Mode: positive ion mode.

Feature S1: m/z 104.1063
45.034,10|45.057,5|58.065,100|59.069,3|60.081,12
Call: [M]+, C5H14NO, C[N+](C)(C)CCO, Choline [level 2]. Class: Organic nitrogen compounds > Organonitrogen compounds. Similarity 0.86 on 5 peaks. Retention 0.7 min.
Peak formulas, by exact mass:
  m/z 45.034 C2H5O+ (loss of C3H9N)
  m/z 58.065 C3H8N+ dimethyliminium
  m/z 60.081 C3H10N+ protonated trimethylamine

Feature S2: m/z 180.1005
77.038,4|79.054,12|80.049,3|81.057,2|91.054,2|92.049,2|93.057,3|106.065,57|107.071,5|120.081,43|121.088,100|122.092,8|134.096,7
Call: Likely formula C10H13NO2 ([M+H]+, ion C10H14NO2+). Class: Pyridines and derivatives. Retention 1.0 min.
Peak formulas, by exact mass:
  m/z 79.054 C6H7+ (loss of C4H7NO2)
  m/z 106.065 C7H8N+ (loss of C3H6O2)
  m/z 120.081 C8H10N+ (loss of C2H4O2)
  m/z 121.088 C8H11N+•
  m/z 134.096 C9H12N+ (loss of CH2O2)

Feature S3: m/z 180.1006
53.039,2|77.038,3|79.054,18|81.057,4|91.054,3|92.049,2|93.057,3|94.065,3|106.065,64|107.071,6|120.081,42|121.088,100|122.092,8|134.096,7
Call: Likely formula C10H13NO2 ([M+H]+, ion C10H14NO2+). Class: Pyridines and derivatives. Retention 1.0 min.
Peak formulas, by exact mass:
  m/z 79.054 C6H7+ (loss of C4H7NO2)
  m/z 106.065 C7H8N+ (loss of C3H6O2)
  m/z 120.081 C8H10N+ (loss of C2H4O2)
  m/z 121.088 C8H11N+•
  m/z 134.096 C9H12N+ (loss of CH2O2)

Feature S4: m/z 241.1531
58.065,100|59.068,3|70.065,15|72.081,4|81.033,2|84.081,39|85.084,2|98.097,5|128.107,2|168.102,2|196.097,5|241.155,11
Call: Ion formula C12H21N2O3+; adduct and structure open. Class: Carboxylic acids and derivatives. Retention 1.1 min.
Peak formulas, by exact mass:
  m/z 58.065 C3H8N+ (loss of C9H13NO3)
  m/z 70.065 C4H8N+ (loss of C8H13NO3)
  m/z 84.081 C5H10N+ (loss of C7H11NO3)
  m/z 98.097 C6H12N+ (loss of C6H9NO3)
  m/z 196.097 C10H14NO3+ (loss of C2H7N)
  m/z 241.155 C12H21N2O3+ (precursor)
Possible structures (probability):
  0.30 N,N-dimethyl-prolyl-proline, C[N+]1(C)CCCC1C(=O)N1CCCC1C(=O)O as [M]+
  0.03 CN(C)CCC=CC(=O)N1CCCC1C(=O)O as [M+H]+ (in silico)
  0.67 none of these

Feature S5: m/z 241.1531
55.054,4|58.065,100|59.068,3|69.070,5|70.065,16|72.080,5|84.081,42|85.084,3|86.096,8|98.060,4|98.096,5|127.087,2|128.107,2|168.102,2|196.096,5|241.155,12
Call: Ion formula C12H21N2O3+; adduct and structure open. Class: Carboxylic acids and derivatives. Retention 1.2 min.
Peak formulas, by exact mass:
  m/z 58.065 C3H8N+ (loss of C9H13NO3)
  m/z 69.070 C5H9+ (loss of C7H12N2O3)
  m/z 70.065 C4H8N+ (loss of C8H13NO3)
  m/z 72.080 C4H10N+ (loss of C8H11NO3)
  m/z 84.081 C5H10N+ (loss of C7H11NO3)
  m/z 86.096 C5H12N+ (loss of C7H9NO3)
  m/z 98.060 C5H8NO+ (loss of C7H13NO2)
  m/z 98.096 C6H12N+ (loss of C6H9NO3)
  m/z 196.096 C10H14NO3+ (loss of C2H7N)
  m/z 241.155 C12H21N2O3+ (precursor)
Possible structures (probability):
  0.30 N,N-dimethyl-prolyl-proline, C[N+]1(C)CCCC1C(=O)N1CCCC1C(=O)O as [M]+
  0.03 CN(C)CCC=CC(=O)N1CCCC1C(=O)O as [M+H]+ (in silico)
  0.67 none of these

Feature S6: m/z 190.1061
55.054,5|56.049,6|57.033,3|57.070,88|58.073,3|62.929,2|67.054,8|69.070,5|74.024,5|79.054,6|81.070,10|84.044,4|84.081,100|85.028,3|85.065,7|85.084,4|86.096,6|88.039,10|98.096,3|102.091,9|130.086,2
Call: Ion formula C8H16NO4+; adduct and structure open. Class: Carboxylic acids and derivatives. Retention 1.3 min.
Peak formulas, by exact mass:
  m/z 55.054 C4H7+ (loss of C4H9NO4)
  m/z 56.049 C3H6N+ (loss of C5H10O4)
  m/z 57.070 C4H9+ (loss of C4H7NO4)
  m/z 67.054 C5H7+ (loss of C3H9NO4)
  m/z 69.070 C5H9+ (loss of C3H7NO4)
  m/z 74.024 C2H4NO2+ (loss of C6H12O2)
  m/z 79.054 C6H7+ (loss of C2H9NO4)
  m/z 81.070 C6H9+ (loss of C2H7NO4)
  m/z 84.081 C5H10N+ (loss of C3H6O4)
  m/z 85.065 C5H9O+ (loss of C3H7NO3)
  m/z 86.096 C5H12N+ (loss of C3H4O4)
  m/z 88.039 C3H6NO2+ (loss of C5H10O2)
  m/z 102.091 C5H12NO+ (loss of C3H4O3)

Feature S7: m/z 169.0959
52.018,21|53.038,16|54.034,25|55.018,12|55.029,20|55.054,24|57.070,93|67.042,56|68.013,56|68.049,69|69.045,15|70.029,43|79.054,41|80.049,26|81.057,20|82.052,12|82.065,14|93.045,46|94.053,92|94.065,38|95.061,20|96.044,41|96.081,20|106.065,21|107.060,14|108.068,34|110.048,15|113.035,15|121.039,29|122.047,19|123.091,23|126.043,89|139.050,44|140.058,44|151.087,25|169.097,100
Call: Ion formula C8H13N2O2+; adduct and structure open. Class: Azoles. Retention 1.5 min.
Peak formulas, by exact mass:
  m/z 52.018 C3H2N+ (loss of C5H11NO2)
  m/z 53.038 C4H5+ (loss of C4H8N2O2)
  m/z 54.034 C3H4N+ (loss of C5H9NO2)
  m/z 55.018 C3H3O+ (loss of C5H10N2O)
  m/z 55.029 C2H3N2+ (loss of C6H10O2)
  m/z 55.054 C4H7+ (loss of C4H6N2O2)
  m/z 57.070 C4H9+ (loss of C4H4N2O2)
  m/z 68.013 C3H2NO+ (loss of C5H11NO)
  m/z 68.049 C4H6N+ (loss of C4H7NO2)
  m/z 69.045 C3H5N2+ (loss of C5H8O2)
  m/z 70.029 C3H4NO+ (loss of C5H9NO)
  m/z 79.054 C6H7+ (loss of C2H6N2O2)
  m/z 80.049 C5H6N+ (loss of C3H7NO2)
  m/z 82.065 C5H8N+ (loss of C3H5NO2)
  m/z 93.045 C5H5N2+ (loss of C3H8O2)
  m/z 94.053 C5H6N2+•
  m/z 94.065 C6H8N+ (loss of C2H5NO2)
  m/z 95.061 C5H7N2+ (loss of C3H6O2)
  m/z 96.044 C5H6NO+ (loss of C3H7NO)
  m/z 96.081 C6H10N+ (loss of C2H3NO2)
  m/z 106.065 C7H8N+ (loss of CH5NO2)
  m/z 107.060 C6H7N2+ (loss of C2H6O2)
  m/z 108.068 C6H8N2+•
  m/z 110.048 C5H6N2O+•
  m/z 113.035 C4H5N2O2+ (loss of C4H8)
  m/z 121.039 C6H5N2O+ (loss of C2H8O)
  m/z 122.047 C6H6N2O+•
  m/z 123.091 C7H11N2+ (loss of CH2O2)
  m/z 126.043 C5H6N2O2+•
  m/z 139.050 C6H7N2O2+ (loss of C2H6)
  m/z 140.058 C6H8N2O2+•
  m/z 151.087 C8H11N2O+ (loss of H2O)
  m/z 169.097 C8H13N2O2+ (precursor)

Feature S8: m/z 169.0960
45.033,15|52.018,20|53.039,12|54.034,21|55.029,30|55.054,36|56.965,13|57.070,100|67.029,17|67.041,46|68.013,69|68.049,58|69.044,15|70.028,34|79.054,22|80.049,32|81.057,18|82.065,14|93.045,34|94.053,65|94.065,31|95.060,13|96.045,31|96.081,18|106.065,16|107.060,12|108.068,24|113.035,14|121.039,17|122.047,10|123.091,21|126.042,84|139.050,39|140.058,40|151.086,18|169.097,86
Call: Ion formula C8H13N2O2+; adduct and structure open. Class: Azoles. Retention 1.5 min.
Peak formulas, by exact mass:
  m/z 45.033 C2H5O+ (loss of C6H8N2O)
  m/z 52.018 C3H2N+ (loss of C5H11NO2)
  m/z 53.039 C4H5+ (loss of C4H8N2O2)
  m/z 54.034 C3H4N+ (loss of C5H9NO2)
  m/z 55.029 C2H3N2+ (loss of C6H10O2)
  m/z 55.054 C4H7+ (loss of C4H6N2O2)
  m/z 57.070 C4H9+ (loss of C4H4N2O2)
  m/z 67.029 C3H3N2+ (loss of C5H10O2)
  m/z 68.013 C3H2NO+ (loss of C5H11NO)
  m/z 68.049 C4H6N+ (loss of C4H7NO2)
  m/z 70.028 C3H4NO+ (loss of C5H9NO)
  m/z 79.054 C6H7+ (loss of C2H6N2O2)
  m/z 80.049 C5H6N+ (loss of C3H7NO2)
  m/z 82.065 C5H8N+ (loss of C3H5NO2)
  m/z 93.045 C5H5N2+ (loss of C3H8O2)
  m/z 94.053 C5H6N2+•
  m/z 94.065 C6H8N+ (loss of C2H5NO2)
  m/z 95.060 C5H7N2+ (loss of C3H6O2)
  m/z 96.045 C5H6NO+ (loss of C3H7NO)
  m/z 96.081 C6H10N+ (loss of C2H3NO2)
  m/z 106.065 C7H8N+ (loss of CH5NO2)
  m/z 107.060 C6H7N2+ (loss of C2H6O2)
  m/z 108.068 C6H8N2+•
  m/z 113.035 C4H5N2O2+ (loss of C4H8)
  m/z 121.039 C6H5N2O+ (loss of C2H8O)
  m/z 123.091 C7H11N2+ (loss of CH2O2)
  m/z 126.042 C5H6N2O2+•
  m/z 139.050 C6H7N2O2+ (loss of C2H6)
  m/z 140.058 C6H8N2O2+•
  m/z 151.086 C8H11N2O+ (loss of H2O)
  m/z 169.097 C8H13N2O2+ (precursor)

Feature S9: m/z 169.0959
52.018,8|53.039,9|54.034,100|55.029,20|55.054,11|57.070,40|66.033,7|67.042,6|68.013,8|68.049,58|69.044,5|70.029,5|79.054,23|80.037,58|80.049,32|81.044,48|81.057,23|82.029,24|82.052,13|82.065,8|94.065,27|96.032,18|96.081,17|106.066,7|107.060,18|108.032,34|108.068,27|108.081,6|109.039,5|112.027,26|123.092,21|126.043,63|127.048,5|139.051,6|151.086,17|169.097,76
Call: Likely formula C8H12N2O2 ([M+H]+, ion C8H13N2O2+). Class: Azoles. Retention 1.7 min.
Peak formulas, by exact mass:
  m/z 52.018 C3H2N+ (loss of C5H11NO2)
  m/z 53.039 C4H5+ (loss of C4H8N2O2)
  m/z 54.034 C3H4N+ (loss of C5H9NO2)
  m/z 55.029 C2H3N2+ (loss of C6H10O2)
  m/z 55.054 C4H7+ (loss of C4H6N2O2)
  m/z 57.070 C4H9+ (loss of C4H4N2O2)
  m/z 66.033 C4H4N+ (loss of C4H9NO2)
  m/z 68.013 C3H2NO+ (loss of C5H11NO)
  m/z 68.049 C4H6N+ (loss of C4H7NO2)
  m/z 69.044 C3H5N2+ (loss of C5H8O2)
  m/z 70.029 C3H4NO+ (loss of C5H9NO)
  m/z 79.054 C6H7+ (loss of C2H6N2O2)
  m/z 80.037 C4H4N2+•
  m/z 80.049 C5H6N+ (loss of C3H7NO2)
  m/z 81.044 C4H5N2+ (loss of C4H8O2)
  m/z 82.029 C4H4NO+ (loss of C4H9NO)
  m/z 82.065 C5H8N+ (loss of C3H5NO2)
  m/z 94.065 C6H8N+ (loss of C2H5NO2)
  m/z 96.032 C4H4N2O+•
  m/z 96.081 C6H10N+ (loss of C2H3NO2)
  m/z 106.066 C7H8N+ (loss of CH5NO2)
  m/z 107.060 C6H7N2+ (loss of C2H6O2)
  m/z 108.032 C5H4N2O+•
  m/z 108.068 C6H8N2+•
  m/z 108.081 C7H10N+ (loss of CH3NO2)
  m/z 109.039 C5H5N2O+ (loss of C3H8O)
  m/z 112.027 C4H4N2O2+•
  m/z 123.092 C7H11N2+ (loss of CH2O2)
  m/z 126.043 C5H6N2O2+•
  m/z 139.051 C6H7N2O2+ (loss of C2H6)
  m/z 151.086 C8H11N2O+ (loss of H2O)
  m/z 169.097 C8H13N2O2+ (precursor)
Possible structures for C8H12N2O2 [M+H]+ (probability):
  0.11 2-(2-methylpropyl)-1H-imidazole-5-carboxylic acid, CC(C)Cc1ncc(C(=O)O)[nH]1
  0.04 2-butyl-1H-imidazole-5-carboxylic acid, CCCCc1ncc(C(=O)O)[nH]1
  0.85 none of these

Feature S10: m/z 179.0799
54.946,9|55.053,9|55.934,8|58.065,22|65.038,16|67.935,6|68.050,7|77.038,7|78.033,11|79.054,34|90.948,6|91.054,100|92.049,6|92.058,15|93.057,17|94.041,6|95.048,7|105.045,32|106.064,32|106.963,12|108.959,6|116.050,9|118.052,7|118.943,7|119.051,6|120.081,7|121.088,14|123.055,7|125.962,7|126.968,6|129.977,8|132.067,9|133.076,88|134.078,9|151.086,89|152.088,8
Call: Ion formula C9H11N2O2+; adduct and structure open. Retention 2.1 min.
Peak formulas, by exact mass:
  m/z 55.053 C4H7+ (loss of C5H4N2O2)
  m/z 58.065 C3H8N+ (loss of C6H3NO2)
  m/z 65.038 C5H5+ (loss of C4H6N2O2)
  m/z 68.050 C4H6N+ (loss of C5H5NO2)
  m/z 77.038 C6H5+ (loss of C3H6N2O2)
  m/z 78.033 C5H4N+ (loss of C4H7NO2)
  m/z 79.054 C6H7+ (loss of C3H4N2O2)
  m/z 91.054 C7H7+ (loss of C2H4N2O2)
  m/z 92.049 C6H6N+ (loss of C3H5NO2)
  m/z 95.048 C6H7O+ (loss of C3H4N2O)
  m/z 105.045 C6H5N2+ (loss of C3H6O2)
  m/z 116.050 C8H6N+ (loss of CH5NO2)
  m/z 120.081 C8H10N+ (loss of CHNO2)
  m/z 121.088 C8H11N+•
  m/z 123.055 C6H7N2O+ (loss of C3H4O)
  m/z 133.076 C8H9N2+ (loss of CH2O2)
  m/z 151.086 C8H11N2O+ (loss of CO)

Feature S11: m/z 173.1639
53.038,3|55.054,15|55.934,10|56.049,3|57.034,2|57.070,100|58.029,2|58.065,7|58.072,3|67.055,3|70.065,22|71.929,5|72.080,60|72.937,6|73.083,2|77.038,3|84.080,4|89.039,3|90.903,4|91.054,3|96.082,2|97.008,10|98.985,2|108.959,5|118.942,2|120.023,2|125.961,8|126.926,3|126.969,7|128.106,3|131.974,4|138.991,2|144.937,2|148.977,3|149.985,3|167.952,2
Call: Likely formula C9H20N2O ([M+H]+, ion C9H21N2O+). Retention 2.2 min.
Peak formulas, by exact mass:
  m/z 55.054 C4H7+ (loss of C5H14N2O)
  m/z 57.070 C4H9+ (loss of C5H12N2O)
  m/z 58.065 C3H8N+ (loss of C6H13NO)
  m/z 70.065 C4H8N+ (loss of C5H13NO)
  m/z 72.080 C4H10N+ (loss of C5H11NO)

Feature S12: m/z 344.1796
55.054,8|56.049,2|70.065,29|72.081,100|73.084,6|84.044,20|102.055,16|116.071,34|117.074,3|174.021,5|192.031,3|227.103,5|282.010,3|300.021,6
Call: Likely formula C15H25N3O6 ([M+H]+, ion C15H26N3O6+). Class: Carboxylic acids and derivatives. Retention 2.3 min.
Peak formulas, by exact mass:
  m/z 55.054 C4H7+
  m/z 70.065 C4H8N+
  m/z 72.081 C4H10N+
  m/z 84.044 C4H6NO+
  m/z 102.055 C4H8NO2+
  m/z 116.071 C5H10NO2+
  m/z 227.103 C10H15N2O4+ (loss of C5H11NO2)

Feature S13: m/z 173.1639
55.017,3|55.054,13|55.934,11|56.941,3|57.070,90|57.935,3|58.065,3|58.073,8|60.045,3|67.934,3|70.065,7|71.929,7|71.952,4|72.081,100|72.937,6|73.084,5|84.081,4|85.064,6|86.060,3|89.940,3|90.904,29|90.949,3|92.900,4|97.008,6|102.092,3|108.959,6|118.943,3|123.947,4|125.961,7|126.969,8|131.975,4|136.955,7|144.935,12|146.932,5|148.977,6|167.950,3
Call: Likely formula C9H20N2O ([M+H]+, ion C9H21N2O+). Retention 2.4 min.
Peak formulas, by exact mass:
  m/z 55.054 C4H7+ (loss of C5H14N2O)
  m/z 57.070 C4H9+ (loss of C5H12N2O)
  m/z 70.065 C4H8N+ (loss of C5H13NO)
  m/z 72.081 C4H10N+ (loss of C5H11NO)
  m/z 84.081 C5H10N+ (loss of C4H11NO)
  m/z 85.064 C5H9O+ (loss of C4H12N2)

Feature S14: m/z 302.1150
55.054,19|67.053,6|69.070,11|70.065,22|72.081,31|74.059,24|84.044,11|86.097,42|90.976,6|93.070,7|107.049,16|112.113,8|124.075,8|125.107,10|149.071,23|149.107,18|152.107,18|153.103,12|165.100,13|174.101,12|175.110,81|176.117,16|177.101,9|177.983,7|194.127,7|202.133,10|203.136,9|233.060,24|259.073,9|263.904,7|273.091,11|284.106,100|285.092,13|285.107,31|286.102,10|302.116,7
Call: Tentative composition C12H20N3O4S+. Retention 2.7 min.
Peak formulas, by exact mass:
  m/z 55.054 C4H7+
  m/z 67.053 C5H7+
  m/z 69.070 C5H9+
  m/z 70.065 C4H8N+
  m/z 72.081 C4H10N+
  m/z 74.059 C3H8NO+
  m/z 84.044 C4H6NO+
  m/z 86.097 C5H12N+
  m/z 93.070 C7H9+
  m/z 107.049 C7H7O+ (loss of C5H13N3O3S)
  m/z 112.113 C7H14N+ (loss of C5H6N2O4S)
  m/z 125.107 C7H13N2+ (loss of C5H7NO4S)
  m/z 149.071 C8H9N2O+ (loss of C4H11NO3S)
  m/z 149.107 C9H13N2+ (loss of C3H7NO4S)
  m/z 152.107 C9H14NO+ (loss of C3H6N2O3S)
  m/z 153.103 C8H13N2O+ (loss of C4H7NO3S)
  m/z 175.110 C10H13N3+•
  m/z 233.060 C8H13N2O4S+ (loss of C4H7N)
  m/z 259.073 C10H15N2O4S+ (loss of C2H5N)
  m/z 273.091 C11H17N2O4S+ (loss of CH3N)
  m/z 284.106 C12H18N3O3S+ (loss of H2O)
  m/z 302.116 C12H20N3O4S+ (precursor)

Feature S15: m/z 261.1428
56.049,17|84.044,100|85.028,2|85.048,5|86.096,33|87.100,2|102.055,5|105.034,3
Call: Likely formula C11H20N2O5 ([M+H]+, ion C11H21N2O5+). Class: Carboxylic acids and derivatives. Retention 2.9 min.
Peak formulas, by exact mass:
  m/z 56.049 C3H6N+
  m/z 84.044 C4H6NO+ (loss of C7H15NO4)
  m/z 86.096 C5H12N+ (loss of C6H9NO5)
  m/z 102.055 C4H8NO2+ (loss of C7H13NO3)
Possible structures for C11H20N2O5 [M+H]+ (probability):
  0.23 Glu-Leu, CC(C)CC(NC(=O)C(N)CCC(=O)O)C(=O)O
  0.77 none of these

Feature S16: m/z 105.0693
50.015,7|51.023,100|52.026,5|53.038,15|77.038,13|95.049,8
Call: Ion formula C8H9+; adduct and structure open. Retention 2.9 min.
Peak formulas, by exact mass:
  m/z 51.023 C4H3+ (loss of C4H6)
  m/z 53.038 C4H5+ (loss of C4H4)
  m/z 77.038 C6H5+ (loss of C2H4)

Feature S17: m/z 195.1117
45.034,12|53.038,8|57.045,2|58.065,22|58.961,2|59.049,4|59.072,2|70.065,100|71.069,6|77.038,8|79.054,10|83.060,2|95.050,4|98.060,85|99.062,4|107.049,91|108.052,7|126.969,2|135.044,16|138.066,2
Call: Ion formula C10H15N2O2+; adduct and structure open. Retention 3.2 min.
Peak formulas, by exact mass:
  m/z 45.034 C2H5O+ (loss of C8H10N2O)
  m/z 53.038 C4H5+ (loss of C6H10N2O2)
  m/z 58.065 C3H8N+ (loss of C7H7NO2)
  m/z 70.065 C4H8N+ (loss of C6H7NO2)
  m/z 77.038 C6H5+ (loss of C4H10N2O2)
  m/z 79.054 C6H7+ (loss of C4H8N2O2)
  m/z 98.060 C5H8NO+ (loss of C5H7NO)
  m/z 107.049 C7H7O+ (loss of C3H8N2O)
  m/z 135.044 C8H7O2+ (loss of C2H8N2)

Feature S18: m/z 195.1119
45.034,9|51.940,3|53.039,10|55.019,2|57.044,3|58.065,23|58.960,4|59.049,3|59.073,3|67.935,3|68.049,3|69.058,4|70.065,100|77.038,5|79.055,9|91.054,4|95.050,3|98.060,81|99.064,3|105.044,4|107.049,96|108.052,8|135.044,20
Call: Ion formula C10H15N2O2+; adduct and structure open. Retention 3.3 min.
Peak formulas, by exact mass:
  m/z 45.034 C2H5O+ (loss of C8H10N2O)
  m/z 53.039 C4H5+ (loss of C6H10N2O2)
  m/z 58.065 C3H8N+ (loss of C7H7NO2)
  m/z 70.065 C4H8N+ (loss of C6H7NO2)
  m/z 77.038 C6H5+ (loss of C4H10N2O2)
  m/z 79.055 C6H7+ (loss of C4H8N2O2)
  m/z 91.054 C7H7+ (loss of C3H8N2O2)
  m/z 98.060 C5H8NO+ (loss of C5H7NO)
  m/z 107.049 C7H7O+ (loss of C3H8N2O)
  m/z 135.044 C8H7O2+ (loss of C2H8N2)

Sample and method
Organism: Scopalina hapalia
Study design: Crude dichloromethane-methanol extracts of the marine sponge Scopalina hapalia were analysed by LC-MS/MS for molecular networking and compound isolation. The runs are fractions or extracts of one sponge specimen.
Sample metadata: extract: dichloromethane-methanol (1:1) crude extract; material: marine sponge; method: UHPLC-HRMS/MS positive mode
Data set: Scopalina crude extracts
Keywords: Marine sponge
Accession: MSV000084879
